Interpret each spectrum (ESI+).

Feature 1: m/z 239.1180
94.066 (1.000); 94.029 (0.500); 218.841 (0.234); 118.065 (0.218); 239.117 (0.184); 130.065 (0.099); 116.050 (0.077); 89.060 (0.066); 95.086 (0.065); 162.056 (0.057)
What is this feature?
Best ion formula, uncertain: C15H15N2O+. It comes off at 3.9 min.
Peaks: 94.029: C5H4NO+ | 94.066: C6H8N+ | 95.086: C7H11+ | 116.050: C8H6N+ | 118.065: C8H8N+ | 130.065: C9H8N+ | 239.117: precursor

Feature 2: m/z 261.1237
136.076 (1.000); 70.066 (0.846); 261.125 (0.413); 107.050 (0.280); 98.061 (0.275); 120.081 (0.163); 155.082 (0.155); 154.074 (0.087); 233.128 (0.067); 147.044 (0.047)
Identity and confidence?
Neutral formula C14H16N2O3 ([M+H]+); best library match cyclo(tyrosyl-prolyl), SMILES O=C1C(Cc2ccc(O)cc2)N=C(O)C2CCCN12. It comes off at 3.8 min.
Peaks: 70.066: C4H8N+ pyrrolinium (proline/pyrrolidine immonium) | 98.061: C5H8NO+ | 107.050: C7H7O+ hydroxybenzyl | 136.076: C8H10NO+ tyrosine immonium | 147.044: C9H7O2+ | 155.082: C7H11N2O2+ (*C1N=C(O)C2CCCN2C1=O) | 233.128: C13H17N2O2+ | 261.125: precursor

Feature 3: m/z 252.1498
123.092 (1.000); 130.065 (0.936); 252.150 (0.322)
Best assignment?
Ion C16H18N3+, likely [M+H]+ of C16H17N3; structure open. Likely class: Indoles and derivatives. It comes off at 3.7 min.
Peaks: 123.092: C7H11N2+ | 130.065: C9H8N+ | 252.150: precursor

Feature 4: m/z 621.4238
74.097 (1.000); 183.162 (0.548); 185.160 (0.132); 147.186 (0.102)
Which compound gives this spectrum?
No confident match or formula. It comes off at 3.9 min.

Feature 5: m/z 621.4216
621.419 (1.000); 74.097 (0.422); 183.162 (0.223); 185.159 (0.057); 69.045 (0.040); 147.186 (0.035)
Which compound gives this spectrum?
No confident match or formula. It comes off at 4.1 min.

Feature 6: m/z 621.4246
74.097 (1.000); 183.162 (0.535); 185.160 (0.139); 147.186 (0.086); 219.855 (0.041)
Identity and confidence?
Unknown. It comes off at 4.0 min.

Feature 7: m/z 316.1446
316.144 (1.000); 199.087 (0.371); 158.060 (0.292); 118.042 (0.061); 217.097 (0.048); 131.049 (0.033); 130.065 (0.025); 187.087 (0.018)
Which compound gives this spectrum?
Ion C20H18N3O+, likely [M+H]+ of C20H17N3O; structure open. It comes off at 4.1 min.
Peaks: 118.042: C8H6O+• | 130.065: C9H8N+ | 131.049: C9H7O+ | 158.060: C10H8NO+ | 187.087: C11H11N2O+ | 199.087: C12H11N2O+ | 316.144: precursor

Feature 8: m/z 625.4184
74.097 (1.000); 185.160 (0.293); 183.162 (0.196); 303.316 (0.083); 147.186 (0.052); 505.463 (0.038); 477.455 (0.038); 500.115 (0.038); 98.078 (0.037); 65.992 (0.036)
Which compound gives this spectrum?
No confident match or formula. It comes off at 3.9 min.

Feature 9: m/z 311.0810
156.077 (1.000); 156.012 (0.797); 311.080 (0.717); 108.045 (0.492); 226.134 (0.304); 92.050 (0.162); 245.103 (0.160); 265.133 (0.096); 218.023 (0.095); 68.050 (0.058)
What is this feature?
Sulfadimethoxine, C12H14N4O4S, [M+H]+, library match (level 2). SMILES O(C)c1cc(NS(=O)(=O)c2ccc(N)cc2)nc(OC)n1 The spectrum does not separate it from Sulfadoxine (COc1ncnc(NS(=O)(=O)c2ccc(N)cc2)c1OC). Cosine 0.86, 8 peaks. It comes off at 3.7 min.
Peaks: 92.050: C6H6N+ | 108.045: C6H6NO+ | 156.012: C6H6NO2S+ | 156.077: C6H10N3O2+ | 218.023: C6H8N3O4S+ | 311.080: precursor

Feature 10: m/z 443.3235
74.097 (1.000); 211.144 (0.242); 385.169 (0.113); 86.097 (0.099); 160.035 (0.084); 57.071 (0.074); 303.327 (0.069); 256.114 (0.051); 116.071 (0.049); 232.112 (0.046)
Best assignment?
Unknown. It comes off at 3.8 min.

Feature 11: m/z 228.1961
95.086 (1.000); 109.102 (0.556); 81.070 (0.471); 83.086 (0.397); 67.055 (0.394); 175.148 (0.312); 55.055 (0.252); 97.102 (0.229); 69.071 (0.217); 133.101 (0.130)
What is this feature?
Composition C13H26NO2+; not identified further. Likely class: Fatty Acyls. It comes off at 3.8 min.
Peaks: 55.055: C4H7+ | 67.055: C5H7+ | 69.071: C5H9+ | 81.070: C6H9+ | 83.086: C6H11+ | 95.086: C7H11+ | 97.102: C7H13+ | 109.102: C8H13+ | 133.101: C10H13+ | 175.148: C13H19+

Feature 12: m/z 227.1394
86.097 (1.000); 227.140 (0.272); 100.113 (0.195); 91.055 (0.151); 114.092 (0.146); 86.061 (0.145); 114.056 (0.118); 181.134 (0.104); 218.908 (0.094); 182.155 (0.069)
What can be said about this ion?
Ion C11H19N2O3+, likely [M+H]+ of C11H18N2O3; structure open. It comes off at 4.1 min.
Peaks: 86.061: C4H8NO+ | 86.097: C5H12N+ | 91.055: C7H7+ | 100.113: C6H14N+ | 114.056: C5H8NO2+ | 114.092: C6H12NO+ | 181.134: C10H17N2O+ | 227.140: precursor
Ranked candidates for C11H18N2O3 [M+H]+: cyclo(L-Leu-L-4-Hyp), CC(C)CC1NC(=O)C2CC(O)CN2C1=O (15%) | CC(C)CC1NC(=O)C2C(O)CCN2C1=O (11%) | CCC(C)C1NC(=O)C2CC(O)CN2C1=O (6%) | CCC(C)C1NC(=O)C2C(O)CCN2C1=O (4%) | CC(C)CC1N=C(O)C2CCC(O)N2C1=O (3%) | something else (61%)

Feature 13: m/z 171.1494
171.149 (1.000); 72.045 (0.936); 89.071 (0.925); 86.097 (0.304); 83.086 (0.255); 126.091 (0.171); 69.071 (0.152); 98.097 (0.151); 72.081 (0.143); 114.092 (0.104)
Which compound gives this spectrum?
Ion C9H19N2O+, likely [M+H]+ of C9H18N2O; structure open. It comes off at 3.8 min.
Peaks: 69.071: C5H9+ | 72.045: C3H6NO+ | 72.081: C4H10N+ | 83.086: C6H11+ | 86.097: C5H12N+ | 89.071: C3H9N2O+ | 98.097: C6H12N+ | 114.092: C6H12NO+ | 126.091: C7H12NO+ | 171.149: precursor
Ranked candidates for C9H18N2O [M+H]+: 3-Cyclohexyl-1,1-dimethylurea, CN(C)C(=O)NC1CCCCC1 (23%) | something else (77%)

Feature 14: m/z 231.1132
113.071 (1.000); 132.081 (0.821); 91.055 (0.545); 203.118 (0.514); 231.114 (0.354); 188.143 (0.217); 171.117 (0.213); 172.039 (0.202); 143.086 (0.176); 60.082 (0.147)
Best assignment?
Composition C13H15N2O2+; not identified further. It comes off at 3.8 min.
Peaks: 60.082: C3H10N+ | 91.055: C7H7+ | 113.071: C5H9N2O+ | 132.081: C9H10N+ | 143.086: C11H11+ | 172.039: C10H6NO2+ | 203.118: C12H15N2O+ | 231.114: precursor

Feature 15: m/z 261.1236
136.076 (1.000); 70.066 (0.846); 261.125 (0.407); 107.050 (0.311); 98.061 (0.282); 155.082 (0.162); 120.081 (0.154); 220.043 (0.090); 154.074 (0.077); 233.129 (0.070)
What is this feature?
Putatively cyclo(tyrosyl-prolyl) (C14H16N2O3, [M+H]+): C(c1ccc(O)cc1)C1N=C(O)C2CCCN2C1=O. It comes off at 4.1 min.
Peaks: 70.066: C4H8N+ pyrrolinium (proline/pyrrolidine immonium) | 98.061: C5H8NO+ | 107.050: C7H7O+ hydroxybenzyl | 136.076: C8H10NO+ tyrosine immonium | 155.082: C7H11N2O2+ (*C1N=C(O)C2CCCN2C1=O) | 233.129: C13H17N2O2+ | 261.125: precursor

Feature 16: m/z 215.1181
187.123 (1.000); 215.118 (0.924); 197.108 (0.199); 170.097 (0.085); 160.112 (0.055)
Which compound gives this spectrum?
Composition C13H15N2O+; not identified further. It comes off at 4.0 min.
Peaks: 160.112: C11H14N+ | 170.097: C12H12N+ | 187.123: C12H15N2+ | 197.108: C13H13N2+ | 215.118: precursor

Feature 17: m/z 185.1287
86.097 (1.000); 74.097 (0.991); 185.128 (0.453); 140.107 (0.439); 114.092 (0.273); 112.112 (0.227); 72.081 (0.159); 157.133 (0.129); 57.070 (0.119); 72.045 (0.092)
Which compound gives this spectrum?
Composition C9H17N2O2+; not identified further. Likely class: Carboxylic acids and derivatives. It comes off at 4.1 min.
Peaks: 57.070: C4H9+ | 72.045: C3H6NO+ | 72.081: C4H10N+ | 74.097: C4H12N+ | 86.097: C5H12N+ | 112.112: C7H14N+ | 114.092: C6H12NO+ | 140.107: C8H14NO+ | 157.133: C8H17N2O+ | 185.128: precursor
Ranked candidates for C9H16N2O2 [M+H]+: 3-methyl-6-(2-methylpropyl)piperazine-2,5-dione, CC(C)CC1NC(=O)C(C)NC1=O (16%) | 3-[(2S)-Butan-2-yl]-6-methylpiperazine-2,5-dione, CCC(C)C1NC(=O)C(C)NC1=O (8%) | something else (76%)

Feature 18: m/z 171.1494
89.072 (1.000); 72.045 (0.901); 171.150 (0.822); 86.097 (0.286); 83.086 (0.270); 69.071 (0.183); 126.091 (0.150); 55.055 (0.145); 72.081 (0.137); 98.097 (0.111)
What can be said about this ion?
Ion C9H19N2O+, likely [M+H]+ of C9H18N2O; structure open. It comes off at 3.9 min.
Peaks: 55.055: C4H7+ | 69.071: C5H9+ | 72.045: C3H6NO+ | 72.081: C4H10N+ | 83.086: C6H11+ | 86.097: C5H12N+ | 89.072: C3H9N2O+ | 98.097: C6H12N+ | 126.091: C7H12NO+ | 171.150: precursor
Ranked candidates for C9H18N2O [M+H]+: 3-Cyclohexyl-1,1-dimethylurea, CN(C)C(=O)NC1CCCCC1 (23%) | something else (77%)

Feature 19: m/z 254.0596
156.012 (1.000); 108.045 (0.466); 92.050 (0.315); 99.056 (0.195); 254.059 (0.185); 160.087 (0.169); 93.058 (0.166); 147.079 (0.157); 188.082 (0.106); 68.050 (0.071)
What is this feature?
Ion C10H12N3O3S+, likely [M+H]+ of C10H11N3O3S; structure open. It comes off at 4.0 min.
Peaks: 68.050: C4H6N+ | 92.050: C6H6N+ | 93.058: C6H7N+• | 99.056: C4H7N2O+ | 108.045: C6H6NO+ | 147.079: C8H9N3+• | 156.012: C6H6NO2S+ | 160.087: C9H10N3+ | 188.082: C10H10N3O+ | 254.059: precursor

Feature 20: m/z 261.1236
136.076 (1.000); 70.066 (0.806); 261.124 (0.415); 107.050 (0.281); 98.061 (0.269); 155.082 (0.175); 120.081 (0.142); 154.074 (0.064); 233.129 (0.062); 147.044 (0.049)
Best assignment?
[M+H]+, C14H16N2O3, O=C1C(Cc2ccc(O)cc2)N=C(O)C2CCCN12, cyclo(tyrosyl-prolyl) [level 2]. It comes off at 4.0 min.
Peaks: 70.066: C4H8N+ pyrrolinium (proline/pyrrolidine immonium) | 98.061: C5H8NO+ | 107.050: C7H7O+ hydroxybenzyl | 136.076: C8H10NO+ tyrosine immonium | 147.044: C9H7O2+ | 155.082: C7H11N2O2+ (*C1N=C(O)C2CCCN2C1=O) | 233.129: C13H17N2O2+ | 261.124: precursor

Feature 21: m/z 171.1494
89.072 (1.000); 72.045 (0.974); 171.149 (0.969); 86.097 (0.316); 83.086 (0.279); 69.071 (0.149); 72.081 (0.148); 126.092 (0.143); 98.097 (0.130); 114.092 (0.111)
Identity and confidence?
Ion C9H19N2O+, likely [M+H]+ of C9H18N2O; structure open. It comes off at 4.0 min.
Peaks: 69.071: C5H9+ | 72.045: C3H6NO+ | 72.081: C4H10N+ | 83.086: C6H11+ | 86.097: C5H12N+ | 89.072: C3H9N2O+ | 98.097: C6H12N+ | 114.092: C6H12NO+ | 126.092: C7H12NO+ | 171.149: precursor
Ranked candidates for C9H18N2O [M+H]+: 3-Cyclohexyl-1,1-dimethylurea, CN(C)C(=O)NC1CCCCC1 (23%) | something else (77%)

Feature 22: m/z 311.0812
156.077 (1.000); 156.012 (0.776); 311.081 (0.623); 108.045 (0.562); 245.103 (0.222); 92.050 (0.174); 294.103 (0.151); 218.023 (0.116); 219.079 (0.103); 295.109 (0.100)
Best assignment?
Sulfadimethoxine, C12H14N4O4S, [M+H]+, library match (level 2). SMILES COc1cc(NS(=O)(=O)c2ccc(N)cc2)nc(OC)n1 Could also be Sulfadoxine (COc1ncnc(NS(=O)(=O)c2ccc(N)cc2)c1OC). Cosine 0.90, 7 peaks. It comes off at 3.9 min.
Peaks: 92.050: C6H6N+ | 108.045: C6H6NO+ | 156.012: C6H6NO2S+ | 156.077: C6H10N3O2+ | 218.023: C6H8N3O4S+ | 245.103: C12H13N4O2+ | 311.081: precursor

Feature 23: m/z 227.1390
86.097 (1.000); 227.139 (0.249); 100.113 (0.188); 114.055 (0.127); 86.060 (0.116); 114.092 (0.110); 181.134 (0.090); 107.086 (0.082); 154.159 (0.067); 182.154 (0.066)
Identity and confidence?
Ion C11H19N2O3+, likely [M+H]+ of C11H18N2O3; structure open. Likely class: Carboxylic acids and derivatives. It comes off at 4.0 min.
Peaks: 86.060: C4H8NO+ | 86.097: C5H12N+ | 100.113: C6H14N+ | 107.086: C8H11+ | 114.055: C5H8NO2+ | 114.092: C6H12NO+ | 181.134: C10H17N2O+ | 227.139: precursor
Ranked candidates for C11H18N2O3 [M+H]+: cyclo(L-Leu-L-4-Hyp), CC(C)CC1NC(=O)C2CC(O)CN2C1=O (15%) | CC(C)CC1NC(=O)C2C(O)CCN2C1=O (11%) | CCC(C)C1NC(=O)C2CC(O)CN2C1=O (6%) | CCC(C)C1NC(=O)C2C(O)CCN2C1=O (4%) | CC(C)CC1N=C(O)C2CCC(O)N2C1=O (3%) | something else (61%)

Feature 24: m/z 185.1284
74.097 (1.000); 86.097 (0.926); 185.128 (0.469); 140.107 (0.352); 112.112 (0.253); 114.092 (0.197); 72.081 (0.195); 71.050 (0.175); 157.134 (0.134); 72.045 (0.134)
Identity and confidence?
Composition C9H17N2O2+; not identified further. It comes off at 3.8 min.
Peaks: 71.050: C4H7O+ | 72.045: C3H6NO+ | 72.081: C4H10N+ | 74.097: C4H12N+ | 86.097: C5H12N+ | 112.112: C7H14N+ | 114.092: C6H12NO+ | 140.107: C8H14NO+ | 157.134: C8H17N2O+ | 185.128: precursor
Ranked candidates for C9H16N2O2 [M+H]+: 3-methyl-6-(2-methylpropyl)piperazine-2,5-dione, CC(C)CC1NC(=O)C(C)NC1=O (16%) | 3-[(2S)-Butan-2-yl]-6-methylpiperazine-2,5-dione, CCC(C)C1NC(=O)C(C)NC1=O (8%) | something else (76%)

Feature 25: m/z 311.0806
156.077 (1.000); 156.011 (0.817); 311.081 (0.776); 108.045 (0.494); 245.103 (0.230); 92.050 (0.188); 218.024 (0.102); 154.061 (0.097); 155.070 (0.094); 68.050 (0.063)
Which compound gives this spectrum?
Level 2: Sulfadimethoxine | C12H14N4O4S | [M+H]+ | COc1cc(NS(=O)(=O)c2ccc(N)cc2)nc(OC)n1 The spectrum does not separate it from Sulfadoxine (COc1ncnc(NS(=O)(=O)c2ccc(N)cc2)c1OC). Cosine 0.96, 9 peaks. It comes off at 4.0 min.
Peaks: 92.050: C6H6N+ | 108.045: C6H6NO+ | 154.061: C6H8N3O2+ | 156.011: C6H6NO2S+ | 156.077: C6H10N3O2+ | 218.024: C6H8N3O4S+ | 245.103: C12H13N4O2+ | 311.081: precursor

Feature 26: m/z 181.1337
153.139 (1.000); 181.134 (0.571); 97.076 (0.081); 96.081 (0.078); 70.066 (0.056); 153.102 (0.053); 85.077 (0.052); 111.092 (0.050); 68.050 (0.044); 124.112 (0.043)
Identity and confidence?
Composition C10H17N2O+; not identified further. It comes off at 3.8 min.
Peaks: 68.050: C4H6N+ | 70.066: C4H8N+ | 85.077: C4H9N2+ | 96.081: C6H10N+ | 97.076: C5H9N2+ | 111.092: C6H11N2+ | 124.112: C8H14N+ | 153.102: C8H13N2O+ | 153.139: C9H17N2+ | 181.134: precursor

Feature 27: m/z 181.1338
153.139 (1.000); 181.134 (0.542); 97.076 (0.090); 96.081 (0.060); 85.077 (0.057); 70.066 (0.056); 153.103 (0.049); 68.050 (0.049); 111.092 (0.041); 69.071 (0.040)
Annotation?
Composition C10H17N2O+; not identified further. Likely class: Carboxylic acids and derivatives. It comes off at 4.1 min.
Peaks: 68.050: C4H6N+ | 70.066: C4H8N+ | 85.077: C4H9N2+ | 96.081: C6H10N+ | 97.076: C5H9N2+ | 111.092: C6H11N2+ | 153.103: C8H13N2O+ | 153.139: C9H17N2+ | 181.134: precursor

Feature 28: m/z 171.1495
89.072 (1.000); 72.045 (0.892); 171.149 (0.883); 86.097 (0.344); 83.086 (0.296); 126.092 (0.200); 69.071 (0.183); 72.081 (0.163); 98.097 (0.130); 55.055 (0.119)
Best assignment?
Ion C9H19N2O+, likely [M+H]+ of C9H18N2O; structure open. It comes off at 4.1 min.
Peaks: 55.055: C4H7+ | 69.071: C5H9+ | 72.045: C3H6NO+ | 72.081: C4H10N+ | 83.086: C6H11+ | 86.097: C5H12N+ | 89.072: C3H9N2O+ | 98.097: C6H12N+ | 126.092: C7H12NO+ | 171.149: precursor
Ranked candidates for C9H18N2O [M+H]+: 3-Cyclohexyl-1,1-dimethylurea, CN(C)C(=O)NC1CCCCC1 (23%) | something else (77%)

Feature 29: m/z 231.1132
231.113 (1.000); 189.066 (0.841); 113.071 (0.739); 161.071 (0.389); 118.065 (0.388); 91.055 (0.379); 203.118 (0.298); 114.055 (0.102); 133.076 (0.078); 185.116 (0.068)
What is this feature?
Composition C13H15N2O2+; not identified further. It comes off at 4.1 min.
Peaks: 91.055: C7H7+ | 113.071: C5H9N2O+ | 114.055: C5H8NO2+ | 118.065: C8H8N+ | 133.076: C8H9N2+ | 161.071: C9H9N2O+ | 189.066: C10H9N2O2+ | 203.118: C12H15N2O+ | 231.113: precursor

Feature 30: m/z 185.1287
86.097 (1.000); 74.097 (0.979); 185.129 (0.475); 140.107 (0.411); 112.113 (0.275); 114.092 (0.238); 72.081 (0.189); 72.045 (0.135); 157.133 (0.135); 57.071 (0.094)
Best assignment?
Composition C9H17N2O2+; not identified further. It comes off at 4.0 min.
Peaks: 57.071: C4H9+ | 72.045: C3H6NO+ | 72.081: C4H10N+ | 74.097: C4H12N+ | 86.097: C5H12N+ | 112.113: C7H14N+ | 114.092: C6H12NO+ | 140.107: C8H14NO+ | 157.133: C8H17N2O+ | 185.129: precursor
Ranked candidates for C9H16N2O2 [M+H]+: 3-methyl-6-(2-methylpropyl)piperazine-2,5-dione, CC(C)CC1NC(=O)C(C)NC1=O (16%) | 3-[(2S)-Butan-2-yl]-6-methylpiperazine-2,5-dione, CCC(C)C1NC(=O)C(C)NC1=O (8%) | something else (76%)

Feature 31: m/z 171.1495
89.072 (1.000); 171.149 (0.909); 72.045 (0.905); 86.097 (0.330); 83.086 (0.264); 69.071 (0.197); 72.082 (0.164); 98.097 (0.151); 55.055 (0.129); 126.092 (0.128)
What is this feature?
Ion C9H19N2O+, likely [M+H]+ of C9H18N2O; structure open. It comes off at 3.7 min.
Peaks: 55.055: C4H7+ | 69.071: C5H9+ | 72.045: C3H6NO+ | 72.082: C4H10N+ | 83.086: C6H11+ | 86.097: C5H12N+ | 89.072: C3H9N2O+ | 98.097: C6H12N+ | 126.092: C7H12NO+ | 171.149: precursor
Ranked candidates for C9H18N2O [M+H]+: 3-Cyclohexyl-1,1-dimethylurea, CN(C)C(=O)NC1CCCCC1 (23%) | something else (77%)

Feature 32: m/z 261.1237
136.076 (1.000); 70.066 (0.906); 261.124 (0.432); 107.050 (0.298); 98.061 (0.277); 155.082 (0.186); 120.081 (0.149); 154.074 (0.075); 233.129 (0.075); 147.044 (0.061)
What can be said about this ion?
Level 2: cyclo(tyrosyl-prolyl) | C14H16N2O3 | [M+H]+ | O=C1C(Cc2ccc(O)cc2)N=C(O)C2CCCN12. It comes off at 3.9 min.
Peaks: 70.066: C4H8N+ pyrrolinium (proline/pyrrolidine immonium) | 98.061: C5H8NO+ | 107.050: C7H7O+ hydroxybenzyl | 136.076: C8H10NO+ tyrosine immonium | 147.044: C9H7O2+ | 155.082: C7H11N2O2+ (*C1N=C(O)C2CCCN2C1=O) | 233.129: C13H17N2O2+ | 261.124: precursor

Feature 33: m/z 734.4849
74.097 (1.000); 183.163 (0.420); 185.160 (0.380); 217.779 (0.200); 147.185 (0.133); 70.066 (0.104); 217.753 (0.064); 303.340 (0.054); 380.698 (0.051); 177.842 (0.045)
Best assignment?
No annotation. It comes off at 4.1 min.

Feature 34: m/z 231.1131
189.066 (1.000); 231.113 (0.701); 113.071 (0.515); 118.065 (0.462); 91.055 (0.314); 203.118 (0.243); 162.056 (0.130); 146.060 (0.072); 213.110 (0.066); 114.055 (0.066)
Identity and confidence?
Composition C13H15N2O2+; not identified further. It comes off at 3.7 min.
Peaks: 91.055: C7H7+ | 113.071: C5H9N2O+ | 114.055: C5H8NO2+ | 118.065: C8H8N+ | 146.060: C9H8NO+ | 162.056: C9H8NO2+ | 189.066: C10H9N2O2+ | 203.118: C12H15N2O+ | 231.113: precursor
Ranked candidates for C13H14N2O2 [M+H]+: CCC1NC(=O)C(=Cc2ccccc2)NC1=O (in silico) (8%) | 5-benzylidene-3-propylimidazolidine-2,4-dione, CCCN1C(=O)NC(=Cc2ccccc2)C1=O (6%) | something else (86%)

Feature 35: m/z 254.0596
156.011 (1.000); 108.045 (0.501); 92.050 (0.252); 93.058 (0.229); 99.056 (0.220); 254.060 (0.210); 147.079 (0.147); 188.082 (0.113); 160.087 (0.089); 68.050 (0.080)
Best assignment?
Ion C10H12N3O3S+, likely [M+H]+ of C10H11N3O3S; structure open. It comes off at 3.8 min.
Peaks: 68.050: C4H6N+ | 92.050: C6H6N+ | 93.058: C6H7N+• | 99.056: C4H7N2O+ | 108.045: C6H6NO+ | 147.079: C8H9N3+• | 156.011: C6H6NO2S+ | 160.087: C9H10N3+ | 188.082: C10H10N3O+ | 254.060: precursor

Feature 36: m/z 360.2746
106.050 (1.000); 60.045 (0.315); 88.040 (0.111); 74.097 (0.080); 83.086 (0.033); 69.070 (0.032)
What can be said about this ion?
Ion C19H38NO5+, likely [M+H]+ of C19H37NO5; structure open. Likely class: Carboxylic acids and derivatives. It comes off at 4.1 min.
Peaks: 60.045: C2H6NO+ | 74.097: C4H12N+ | 88.040: C3H6NO2+ | 106.050: C3H8NO3+

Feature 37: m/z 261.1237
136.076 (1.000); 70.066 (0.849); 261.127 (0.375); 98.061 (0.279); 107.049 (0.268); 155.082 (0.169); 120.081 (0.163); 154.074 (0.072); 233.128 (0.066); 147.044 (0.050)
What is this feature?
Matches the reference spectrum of cyclo(tyrosyl-prolyl). Formula C14H16N2O3, ion [M+H]+, structure O=C1C(Cc2ccc(O)cc2)N=C(O)C2CCCN12. It comes off at 3.8 min.
Peaks: 70.066: C4H8N+ pyrrolinium (proline/pyrrolidine immonium) | 98.061: C5H8NO+ | 107.049: C7H7O+ hydroxybenzyl | 136.076: C8H10NO+ tyrosine immonium | 147.044: C9H7O2+ | 155.082: C7H11N2O2+ (*C1N=C(O)C2CCCN2C1=O) | 233.128: C13H17N2O2+ | 261.127: precursor

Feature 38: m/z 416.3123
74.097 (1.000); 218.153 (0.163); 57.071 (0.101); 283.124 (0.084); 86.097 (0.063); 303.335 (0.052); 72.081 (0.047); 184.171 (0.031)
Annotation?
Unknown. It comes off at 4.0 min.

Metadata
Species: Bacillus subtilis
Study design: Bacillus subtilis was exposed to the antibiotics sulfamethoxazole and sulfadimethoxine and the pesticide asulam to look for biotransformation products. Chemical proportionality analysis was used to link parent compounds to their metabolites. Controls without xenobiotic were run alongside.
This injection: treatment: sulfadimethoxine
Study: ChemProp2-Xenobiotic Metabolism
